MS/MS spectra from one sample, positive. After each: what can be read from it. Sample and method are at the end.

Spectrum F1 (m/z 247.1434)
60.0810/42 = C3H10N+ (C11H9NO2 lost); 144.0806/3; 146.0598/24 = C9H8NO+ (C5H11NO lost); 188.0703/100 = C11H10NO2+ (C3H9N lost)
Composition C14H19N2O2+; not identified further. Likely class: Carboxylic acids and derivatives. Confidence 1.00. Elutes at 171 s.

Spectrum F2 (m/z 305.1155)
72.0809/16 = C4H10N+; 84.0443/4; 85.0284/10 = C4H5O2+; 97.0105/5 = C5H5S+; 102.0549/6 = C4H8NO2+; 107.0491/4; 113.0596/3; 114.0373/5 = C5H8NS+ (C7H13NO5 lost); 118.0862/12 = C5H12NO2+ (C7H9NO3S lost); 139.0389/3; 142.0321/100 = C6H8NOS+ (C6H13NO4 lost); 158.0633/13 = C7H12NOS+ (C5H9NO4 lost); 160.0427/37 = C6H10NO2S+ (C6H11NO3 lost); 170.0270/60 = C7H8NO2S+ (C5H13NO3 lost); 241.0291/8; 241.1002/60 = C11H17N2O2S+ (CH2O2 + H2O lost); 242.0838/3; 259.0391/28; 259.1109/13 = C11H19N2O3S+ (CH2O2 lost); 264.0439/4; 287.1053/3; 305.1161/7 = precursor
Composition C12H21N2O5S+; not identified further. Likely class: Carboxylic acids and derivatives. Confidence 0.99. Elutes at 183 s.

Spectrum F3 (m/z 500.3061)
70.0652/43 = C4H8N+; 72.0808/21 = C4H10N+; 86.0964/10 = C5H12N+; 126.0218/3; 157.1336/8 = C8H17N2O+; 169.1335/2; 185.1283/35 = C9H17N2O2+; 187.1078/5 = C8H15N2O3+; 197.0807/27 = C10H13O4+; 197.1283/4; 198.0845/7; 199.1075/4 = C9H15N2O3+; 217.1181/100 = C9H17N2O4+; 234.0794/3; 277.0376/6; 278.0411/2; 279.0349/3; 316.1862/2
Ion C23H42N5O7+, likely [M+H]+ of C23H41N5O7; structure open. Likely class: Polypeptides. Confidence 0.95. Elutes at 179 s.
Structure candidates for C23H41N5O7 [M+H]+, most likely first: CCC(C)C(N)C(=O)NC(C)C(=O)NC(C(=O)N1CCCC1C(=O)NC(C(=O)O)C(C)O)C(C)C (in silico), p=14%; none of these, p=86%

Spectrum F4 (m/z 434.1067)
70.0652/4; 86.0964/7; 88.0393/20; 106.0287/22; 124.0393/34; 127.0389/3; 127.0753/2; 137.0596/100 = C8H9O2+; 173.0813/2; 175.0240/3; 179.0703/7 = C10H11O3+; 256.0448/58 = C10H10NO7+ (C10H10O3 lost); 311.2034/4
Precursor ion composition C20H20NO10+; no structure assigned. Elutes at 184 s.

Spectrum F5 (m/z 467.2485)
69.0700/2; 86.0964/100 = C5H12N+; 120.0807/20 = C8H10N+; 136.0760/2; 159.0918/2; 176.1068/20 = C11H14NO+; 187.1441/11 = C9H19N2O2+; 197.1282/4 = C10H17N2O2+; 215.1389/6 = C10H19N2O3+; 219.1338/16 = C9H19N2O4+; 221.1283/22 = C12H17N2O2+; 231.1126/26 = C13H15N2O2+; 249.1230/12 = C13H17N2O3+
Composition C22H35N4O7+; not identified further. Likely class: Polypeptides. Confidence 1.00. Elutes at 186 s.

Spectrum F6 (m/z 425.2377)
70.0652/37 = C4H8N+; 72.0808/25 = C4H10N+; 86.0965/8 = C5H12N+; 116.0706/14 = C5H10NO2+; 120.0809/4 = C8H10N+; 213.1232/100 = C10H17N2O3+
Composition C20H33N4O6+; not identified further. Confidence 0.99. Elutes at 178 s.

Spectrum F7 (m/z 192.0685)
56.0498/21 = C3H6N+ (C4H8O3S lost); 61.0109/12 = C2H5S+ (C5H9NO3 lost); 98.0600/47 = C5H8NO+ (C2H6O2S lost); 102.0547/6 = C4H8NO2+ (C3H6OS lost); 104.0528/93 = C4H10NS+ (C3H4O3 lost); 105.9629/26; 107.9598/23; 128.0192/15; 133.0317/34 = C5H9O2S+ (C2H5NO lost); 133.0645/5; 144.0655/100 = C6H10NO3+ (CH4S lost); 146.0298/3; 146.0632/24 = C6H12NOS+ (CH2O2 lost); 149.9527/8; 150.0583/59 = C5H12NO2S+ (C2H2O lost); 151.9496/8; 151.9759/4; 163.0579/2; 164.9848/3; 167.9632/3; 167.9772/3; 169.9599/4
N-acetyl-dl-methionine, C7H13NO3S, [M+H]+, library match (level 2). SMILES CSCCC(NC(C)=O)C(=O)O Could also be CCCC(=O)NC(CS)C(=O)O. Belongs to Organic acids and derivatives / Carboxylic acids and derivatives. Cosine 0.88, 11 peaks. Elutes at 169 s.

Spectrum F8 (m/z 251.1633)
81.0698/39 = C6H9+ (C9H14O3 lost); 93.0698/30 = C7H9+ (C8H14O3 lost); 95.0855/39 = C7H11+ (C8H12O3 lost); 99.0801/21 = C6H11O+ (C9H12O2 lost); 105.0698/25 = C8H9+ (C7H14O3 lost); 107.0855/47 = C8H11+ (C7H12O3 lost); 109.0648/24 = C7H9O+ (C8H14O2 lost); 133.1011/39 = C10H13+ (C5H10O3 lost); 145.1012/26 = C11H13+ (C4H10O3 lost); 147.1165/26 = C11H15+ (C4H8O3 lost); 163.1114/22 = C11H15O+ (C4H8O2 lost); 163.1487/20 = C12H19+ (C3H4O3 lost); 173.1326/38 = C13H17+ (C2H6O3 lost); 175.1115/24 = C12H15O+ (C3H8O2 lost); 187.1479/24 = C14H19+ (CH2O2 + H2O lost); 191.1427/24 = C13H19O+ (C2H4O2 lost); 193.1221/35 = C12H17O2+ (C3H6O lost); 205.1587/45 = C14H21O+ (CH2O2 lost); 207.1376/54 = C13H19O2+ (C2H4O lost); 215.1422/22 = C15H19O+ (2 H2O lost); 233.1534/61 = C15H21O2+ (H2O lost); 251.1635/100 = precursor
Formula only (level 4): ion C15H23O3+; adduct uncertain. Elutes at 189 s.

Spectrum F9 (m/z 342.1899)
57.0338/2; 60.0810/17 = C3H10N+; 85.0284/100 = C4H5O2+; 86.0964/5 = C5H12N+; 107.0855/3; 144.1018/4; 153.0908/4; 159.0652/13 = C7H11O4+ (C10H17NO2 lost); 199.0959/3; 201.1228/2; 237.1119/47 = C13H17O4+ (C4H11NO2 lost); 283.1173/15 = C14H19O6+ (C3H9N lost); 294.0458/2; 306.0476/5; 342.1906/43 = precursor
acylcarnitine; CAR 10:3;O2; C17H27NO6; [M+H]+. Elutes at 182 s.

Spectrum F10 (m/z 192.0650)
94.0651/35 = C6H8N+ (C4H2O3 lost); 99.0076/14 = C4H3O3+ (C6H7N lost); 104.0494/8 = C7H6N+ (C3H4O3 lost); 105.9629/27; 107.9598/18; 114.0551/4; 120.0444/46 = C7H6NO+ (C3H4O2 lost); 128.0192/20; 132.0444/6 = C8H6NO+ (C2H4O2 lost); 136.0760/4 = C8H10NO+ (C2O2 lost); 146.0296/4; 146.0600/100 = C9H8NO+ (CH2O2 lost); 148.0392/10 = C8H6NO2+ (C2H4O lost); 149.9529/9; 150.0550/33 = C8H8NO2+ (C2H2O lost); 151.9494/6; 164.0705/7 = C9H10NO2+ (CO lost); 167.9630/5; 167.9773/3; 169.9601/3; 174.0549/52 = C10H8NO2+ (H2O lost); 192.0654/22 = precursor
Composition C10H10NO3+; not identified further. Confidence 1.00. Elutes at 189 s.

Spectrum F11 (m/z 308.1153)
59.0494/9 = C3H7O+; 79.0542/7 = C6H7+; 86.0963/8 = C5H12N+; 93.0698/6 = C7H9+; 95.0855/26 = C7H11+; 105.0699/5 = C8H9+; 107.0490/12 = C7H7O+; 109.1012/9 = C8H13+ (C4H9NO6S lost); 115.0866/13; 119.0856/24 = C9H11+ (C3H11NO6S lost); 120.0808/8 = C8H10N+ (C4H12O6S lost); 123.0805/6 = C8H11O+ (C4H11NO5S lost); 126.0219/100 = C2H8NO3S+ (C10H14O3 lost); 137.0961/33 = C9H13O+ (C3H9NO5S lost); 147.0804/28 = C10H11O+ (C2H11NO5S lost); 155.1065/32 = C9H15O2+ (C3H7NO4S lost); 165.0908/14 = C10H13O2+ (C2H9NO4S lost); 166.0863/11 = C9H12NO2+ (C3H10O4S lost); 234.0379/8; 248.0592/8 = C9H14NO5S+ (C3H8O lost); 290.1054/9 = C12H20NO5S+ (H2O lost); 308.1146/8 = precursor
Ion C12H22NO6S+, likely [M+H]+ of C12H21NO6S; structure open. Confidence 0.85. Elutes at 171 s.

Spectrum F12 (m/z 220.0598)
81.0004/2; 82.9960/2; 94.0650/34; 95.0852/2; 99.0078/14 = C4H3O3+ (C7H7NO lost); 104.0494/9 = C7H6N+ (C4H4O4 lost); 105.9632/9; 120.0445/19 = C7H6NO+ (C4H4O3 lost); 120.0808/9 = C8H10N+ (C3O4 lost); 125.0191/3; 132.0447/8 = C8H6NO+ (C3H4O3 lost); 146.0600/100 = C9H8NO+ (C2H2O3 lost); 148.0391/7 = C8H6NO2+ (C3H4O2 lost); 149.0122/11; 150.0547/26 = C8H8NO2+ (C3H2O2 lost); 155.0291/18; 156.0517/2; 164.0704/6 = C9H10NO2+ (C2O2 lost); 174.0549/87 = C10H8NO2+ (CH2O2 lost); 177.9845/3; 192.0648/8 = C10H10NO3+ (CO lost); 202.0502/14 = C11H8NO3+ (H2O lost)
Composition C11H10NO4+; not identified further. Confidence 1.00. Elutes at 190 s.
Structure candidates for C11H9NO4 [M+H]+, most likely first: 2,5-dioxo-1-phenylpyrrolidine-3-carboxylic acid, O=C(O)C1CC(=O)N(c2ccccc2)C1=O, p=15%; none of these, p=85%

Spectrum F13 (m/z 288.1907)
72.0808/53 = C4H10N+; 86.0964/23 = C5H12N+; 121.0283/31 = C7H5O2+ (C6H21N3O2 lost); 129.1022/100 = C6H13N2O+ (C7H13NO3 lost); 132.1018/17 = C6H14NO2+ (C7H12N2O2 lost); 143.1179/6 = C7H15N2O+ (C6H11NO3 lost); 157.0971/16 = C7H13N2O2+ (C6H13NO2 lost); 158.0964/24 = C11H12N+ (C2H14N2O4 lost); 163.0757/9 = C10H11O2+ (C3H15N3O2 lost); 168.0807/3; 189.1233/10 = C8H17N2O3+ (C5H9NO lost)
Ion C13H26N3O4+, likely [M+H]+ of C13H25N3O4; structure open. Confidence 0.96. Elutes at 180 s.
Structure candidates for C13H25N3O4 [M+H]+, most likely first: Gly-Val-Leu, CC(C)CC(NC(=O)C(NC(=O)CN)C(C)C)C(=O)O, p=32%; Gly-Val-Ile, CCC(C)C(NC(=O)C(NC(=O)CN)C(C)C)C(=O)O, p=7%; none of these, p=61%

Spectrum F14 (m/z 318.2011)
60.0446/3; 72.0808/12 = C4H10N+; 86.0964/11 = C5H12N+; 87.0553/4 = C3H7N2O+; 114.0915/5 = C6H12NO+; 132.1018/3; 153.0181/3; 159.1128/100 = C7H15N2O2+ (C7H13NO3 lost); 173.1284/8 = C8H17N2O2+ (C6H11NO3 lost); 187.1077/10 = C8H15N2O3+ (C6H13NO2 lost); 187.1435/2
Ion C14H28N3O5+, likely [M+H]+ of C14H27N3O5; structure open. Confidence 0.99. Elutes at 177 s.
Structure candidates for C14H27N3O5 [M+H]+, most likely first: Ser-Val-Leu, CC(C)CC(NC(=O)C(NC(=O)C(N)CO)C(C)C)C(=O)O, p=15%; Ser-Val-Ile, CCC(C)C(NC(=O)C(NC(=O)C(N)CO)C(C)C)C(=O)O, p=12%; none of these, p=73%

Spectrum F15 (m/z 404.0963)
106.0287/22; 107.0491/83 = C7H7O+; 124.0393/100; 166.0498/5 = C8H8NO3+; 175.0236/72 = C6H7O6+; 256.0448/70 = C10H10NO7+ (C9H8O2 lost); 404.0977/4 = precursor
Precursor ion composition C19H18NO9+; no structure assigned. Elutes at 175 s.

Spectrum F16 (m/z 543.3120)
60.0447/14 = C2H6NO+; 70.0652/50 = C4H8N+; 72.0809/7 = C4H10N+; 83.0607/4; 86.0964/17 = C5H12N+; 101.0711/4 = C4H9N2O+; 155.0811/4; 157.0972/20 = C7H13N2O2+; 182.1288/23 = C9H16N3O+; 183.1126/17 = C9H15N2O2+; 183.1493/4; 185.0919/24 = C8H13N2O3+; 200.1393/25 = C9H18N3O2+; 210.1235/16 = C10H16N3O2+; 211.1072/10 = C10H15N2O3+; 228.1341/15 = C10H18N3O3+; 229.1545/100 = C11H21N2O3+; 297.1554/23 = C13H21N4O4+; 298.1396/12 = C13H20N3O5+; 298.1741/3; 315.1658/10 = C13H23N4O5+; 316.1863/21 = C14H26N3O5+
Ion C24H43N6O8+, likely [M+H]+ of C24H42N6O8; structure open. Likely class: Carboxylic acids and derivatives. Confidence 0.99. Elutes at 184 s.

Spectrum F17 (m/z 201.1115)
57.0338/7 = C3H5O+ (C7H12O3 lost); 79.0544/6 = C6H7+ (C4H10O4 lost); 81.0699/42 = C6H9+ (C4H8O4 lost); 85.0284/24 = C4H5O2+ (C6H12O2 lost); 85.0647/4 = C5H9O+ (C5H8O3 lost); 88.9685/5; 99.0806/3; 109.0648/18 = C7H9O+ (C3H8O3 lost); 115.0868/7; 127.0753/100 = C7H11O2+ (C3H6O2 lost); 128.9507/19; 131.9742/5; 135.9454/7; 146.9612/11; 149.0121/3; 158.9615/8; 159.0916/17; 160.0350/6; 161.0287/9; 177.9564/7; 195.0452/5; 201.1122/72 = precursor
Composition C10H17O4+; not identified further. Confidence 0.99. Elutes at 186 s.

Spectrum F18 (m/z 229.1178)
70.0652/4 = C4H8N+ (C6H9NO4 lost); 85.0396/9 = C3H5N2O+ (C7H12O3 lost); 86.0964/7 = C5H12N+ (C5H5NO4 lost); 113.0345/24 = C4H5N2O2+ (C6H12O2 lost); 113.1073/6 = C6H13N2+ (C4H4O4 lost); 113.9639/3; 116.0708/2; 141.1021/53 = C7H13N2O+ (C3H4O3 lost); 154.9818/6; 155.0294/2; 155.1183/2; 164.9845/15; 169.0971/69 = C8H13N2O2+ (C2H4O2 lost); 172.9924/3; 180.9975/2; 183.1127/7 = C9H15N2O2+ (CH2O2 lost); 188.0004/6; 199.0078/9; 209.0598/12; 211.0079/4; 211.1075/100 = C10H15N2O3+ (H2O lost)
Ion C10H17N2O4+, likely [M+H]+ of C10H16N2O4; structure open. Likely class: Carboxylic acids and derivatives. Confidence 0.95. Elutes at 169 s.
Structure candidates for C10H16N2O4 [M+H]+, most likely first: CC(C)CC1NC(=O)C(CC(=O)O)NC1=O, p=17%; 2-(5-butan-2-yl-3,6-dioxopiperazin-2-yl)acetic acid, CCC(C)C1NC(=O)C(CC(=O)O)NC1=O (in silico), p=4%; none of these, p=79%

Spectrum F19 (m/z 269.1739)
81.0698/32 = C6H9+ (C9H16O4 lost); 93.0698/26 = C7H9+ (C8H16O4 lost); 95.0854/32 = C7H11+ (C8H14O4 lost); 107.0854/30 = C8H11+ (C7H14O4 lost); 109.1011/30 = C8H13+ (C7H12O4 lost); 133.1011/30 = C10H13+ (C5H12O4 lost); 135.0804/54 = C9H11O+ (C6H14O3 lost); 147.1167/20 = C11H15+ (C4H10O4 lost); 151.1116/38 = C10H15O+ (C5H10O3 lost); 163.1479/20 = C12H19+ (C3H6O4 lost); 173.1324/43 = C13H17+ (C2H8O4 lost); 175.1116/34 = C12H15O+ (C3H10O3 lost); 179.1065/59 = C11H15O2+ (C4H10O2 lost); 187.1479/33 = C14H19+ (CH6O4 lost); 189.1270/21 = C13H17O+ (C2H8O3 lost); 191.1428/58 = C13H19O+ (C2H6O3 lost); 193.1221/54 = C12H17O2+ (C3H8O2 lost); 205.1585/32 = C14H21O+ (CH2O2 + H2O lost); 215.1428/52 = C15H19O+ (3 H2O lost); 233.1532/100 = C15H21O2+ (2 H2O lost); 251.1635/48 = C15H23O3+ (H2O lost); 269.1741/97 = precursor
Ion C15H25O4+, likely [M+H]+ of C15H24O4; structure open. Confidence 0.89. Elutes at 188 s.
Structure candidates for C15H24O4 [M+H]+, most likely first: Deoxydihydro-artemisinin, CC1CCC2C(C)C(O)OC3OC4(C)CCC1C32O4, p=10%; CC1CCC2C(C)COC3OC4(C)CCC1C32OO4, p=3%; none of these, p=87%

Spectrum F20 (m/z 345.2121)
70.0652/5 = C4H8N+; 72.0808/50 = C4H10N+; 86.0964/59 = C5H12N+; 87.0552/6 = C3H7N2O+; 89.0596/11 = C4H9O2+; 116.0705/15 = C5H10NO2+; 118.0863/7 = C5H12NO2+; 133.0859/6 = C6H13O3+; 141.1022/10 = C7H13N2O+; 155.1178/20 = C8H15N2O+ (C7H14N2O4 lost); 166.0862/6 = C9H12NO2+ (C6H17N3O3 lost); 169.0974/9 = C8H13N2O2+ (C7H16N2O3 lost); 183.1127/29 = C9H15N2O2+ (C6H14N2O3 lost); 186.1237/24 = C8H16N3O2+ (C7H13NO3 lost); 200.1392/100 = C9H18N3O2+ (C6H11NO3 lost); 214.1184/8 = C9H16N3O3+ (C6H13NO2 lost); 228.1341/6 = C10H18N3O3+ (C5H11NO2 lost); 229.1182/7 = C10H17N2O4+ (C5H12N2O lost); 231.1705/6 = C11H23N2O3+ (C4H6N2O2 lost); 241.1542/6 = C12H21N2O3+ (C3H8N2O2 lost); 265.1543/6 = C14H21N2O3+ (CH8N2O2 lost); 311.1603/7
Ion C15H29N4O5+, likely [M+H]+ of C15H28N4O5; structure open. Confidence 0.97. Elutes at 175 s.

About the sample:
Organism or sample type: Nasua nasua
Acquired on: Q Exactive
Study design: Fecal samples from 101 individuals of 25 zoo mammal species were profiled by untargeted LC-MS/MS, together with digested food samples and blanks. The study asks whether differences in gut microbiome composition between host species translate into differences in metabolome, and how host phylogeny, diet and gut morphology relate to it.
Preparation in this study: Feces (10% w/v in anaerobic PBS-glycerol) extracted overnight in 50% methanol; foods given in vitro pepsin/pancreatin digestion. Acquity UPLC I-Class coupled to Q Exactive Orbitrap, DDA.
Extract: 50% methanol
Material: feces
Method: LC-MS/MS, Q Exactive, DDA
Title: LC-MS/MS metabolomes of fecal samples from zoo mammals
